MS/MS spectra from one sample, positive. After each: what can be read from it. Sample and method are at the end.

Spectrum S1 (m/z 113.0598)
# vs (>50%)
113.0596 [C6H9O2+ precursor] 95.0491 [C6H7O+ loss of H2O]
# s (15-50%)
85.0648 [C5H9O+ loss of CO]
# m (4-15%)
95.0856 85.0285 [C4H5O2+ loss of C2H4]
# w (<4%)
96.0805 96.0442 95.0126 89.9509 83.0492 [C5H7O+ loss of CH2O]
Interpretation: Likely formula C6H8O2 ([M+H]+, ion C6H9O2+). Confidence 0.92. Observed at 54 s.
Possible structures for C6H8O2 [M+H]+ (probability): 3-Methyl-1,2-cyclopentanedione, CC1CCC(=O)C1=O: 13%; 4-methyl-2-oxopent-3-enal, CC(C)=CC(=O)C=O: 6%; 2-methylpent-2-enedial, CC(C=O)=CCC=O: 3%; other: 78%

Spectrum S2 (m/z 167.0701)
# vs (>50%)
167.0701 [C9H11O3+ precursor] 149.0596 [C9H9O2+ loss of H2O]
# s (15-50%)
155.0645 149.0960 146.0593 139.0751 [C8H11O2+ loss of CO] 125.0959 125.0597 [C7H9O2+ loss of C2H2O] 123.0804 [C8H11O+ loss of CO2] 121.1011 121.0647 [C8H9O+ loss of CH2O2] 109.0648 [C7H9O+ loss of C2H2O2] 107.0854 97.0648 [C6H9O+ loss of C3H2O2] 93.0698 [C7H9+ loss of C2H2O3] 91.0542 [C7H7+ loss of C2H4O3] 81.0701 [C6H9+ loss of C3H2O3]
# m (4-15%)
97.0284 [C5H5O2+ loss of C4H6O]
Interpretation: Composition C9H11O3+; not identified further. Confidence 1.00. Observed at 61 s.

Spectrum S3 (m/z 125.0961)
# vs (>50%)
125.0960 107.0855 [C8H11+ loss of H2O]
# s (15-50%)
97.0647 [C6H9O+ loss of C2H4] 83.0492 [C5H7O+ loss of C3H6] 81.0700 [C6H9+ loss of C2H4O] 79.0544 [C6H7+ loss of C2H6O]
# m (4-15%)
107.0492 105.0699 97.1010 [C7H13+ loss of CO] 91.0541 [C7H7+ loss of CH6O]
# w (<4%)
116.0126 110.0361 109.0650 [C7H9O+ loss of CH4] 97.0284 95.0855 95.0491 83.0854 [C6H11+ loss of C2H2O] 81.0335
Interpretation: Composition C8H13O+; not identified further. Confidence 1.00. Observed at 62 s.

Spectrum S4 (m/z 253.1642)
# vs (>50%)
121.0858 [C5H13O3+ loss of C6H12O3]
# s (15-50%)
133.0857 [C6H13O3+ loss of C5H12O3] 103.0752 [C5H11O2+ loss of C6H14O4] 103.0387 [C4H7O3+ loss of C7H18O3] 89.0596 [C4H9O2+ loss of C7H16O4] 85.0648 [C5H9O+ loss of C6H16O5]
# m (4-15%)
235.0942 165.0907 [C10H13O2+ loss of CH12O4] 137.0958 [C9H13O+ loss of C2H12O5] 123.0797 [C8H11O+ loss of C3H14O5] 95.0488 [C6H7O+ loss of C5H18O5] 87.0440 [C4H7O2+ loss of C7H18O4]
Interpretation: Likely formula C11H24O6 ([M+H]+, ion C11H25O6+). Confidence 0.95. Observed at 67 s.

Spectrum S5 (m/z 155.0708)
# vs (>50%)
155.0702 [C8H11O3+ precursor] 111.0440 [C6H7O2+ loss of C2H4O] 99.0440 [C5H7O2+ loss of C3H4O] 97.0647 [C6H9O+ loss of C2H2O2]
# s (15-50%)
137.0960 129.0545 [C6H9O3+ loss of C2H2] 109.0647 [C7H9O+ loss of CH2O2] 95.0854 95.0491 [C6H7O+ loss of C2H4O2] 81.0700 [C6H9+ loss of C2H2O3]
# m (4-15%)
137.0596 [C8H9O2+ loss of H2O] 127.0752 [C7H11O2+ loss of CO] 113.9636 109.1012 93.0699 [C7H9+ loss of CH2O3] 85.0648 [C5H9O+ loss of C3H2O2] 83.0493 [C5H7O+ loss of C3H4O2] 79.0543 [C6H7+ loss of C2H4O3]
Interpretation: Composition C8H11O3+; not identified further. Confidence 1.00. Observed at 68 s.

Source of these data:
Study organism: Homo sapiens
Mass spectrometer: Q Exactive
Run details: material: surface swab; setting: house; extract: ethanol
Data set: Homechem LCMS data
Accession: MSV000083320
